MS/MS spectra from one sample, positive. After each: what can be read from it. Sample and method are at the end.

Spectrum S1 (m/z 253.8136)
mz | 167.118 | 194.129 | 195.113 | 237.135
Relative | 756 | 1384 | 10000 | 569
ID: Unassigned. Elutes at 38 s.

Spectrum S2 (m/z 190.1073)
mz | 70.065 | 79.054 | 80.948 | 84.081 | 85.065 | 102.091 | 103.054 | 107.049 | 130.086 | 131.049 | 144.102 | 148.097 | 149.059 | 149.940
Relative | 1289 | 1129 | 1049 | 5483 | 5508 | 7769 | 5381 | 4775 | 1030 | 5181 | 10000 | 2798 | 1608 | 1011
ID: Composition C8H16NO4+; not identified further. Confidence 1.00. Elutes at 40 s.
Peak formulas, by exact mass: 70.065 C4H8N+; 79.054 C6H7+; 84.081 C5H10N+; 85.065 C5H9O+; 102.091 C5H12NO+ loss of C3H4O3; 107.049 C7H7O+ loss of CH9NO3; 130.086 C6H12NO2+ loss of C2H4O2; 144.102 C7H14NO2+ loss of CH2O2; 148.097 C6H14NO3+ loss of C2H2O

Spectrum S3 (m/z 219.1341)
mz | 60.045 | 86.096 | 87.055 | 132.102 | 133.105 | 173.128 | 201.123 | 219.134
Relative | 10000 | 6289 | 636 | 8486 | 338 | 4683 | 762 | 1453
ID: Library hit: Serylleucine; C9H18N2O4; [M+H]+; CC(C)CC(NC(=O)C(N)CO)C(=O)O. A positional isomer or stereoisomer could give the same spectrum. Belongs to Organic acids and derivatives / Carboxylic acids and derivatives. Elutes at 45 s.
Peak formulas, by exact mass: 60.045 C2H6NO+; 86.096 C5H12N+; 87.055 C3H7N2O+; 132.102 C6H14NO2+ loss of C3H5NO2; 173.128 C8H17N2O2+ loss of CH2O2; 201.123 C9H17N2O3+ loss of H2O; 219.134 C9H19N2O4+ precursor

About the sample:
Organism or sample type: Escherichia coli
Mass spectrometer: Q Exactive
Study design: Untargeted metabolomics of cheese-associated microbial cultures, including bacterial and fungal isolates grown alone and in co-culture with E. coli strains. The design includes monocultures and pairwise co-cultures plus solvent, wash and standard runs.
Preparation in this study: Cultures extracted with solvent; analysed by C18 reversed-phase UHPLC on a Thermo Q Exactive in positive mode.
Method: C18 RP-UHPLC positive, Q Exactive
Data set: cheese cultures - Jan 2018
Tags: cheese, bacteria, fungi, untargeted
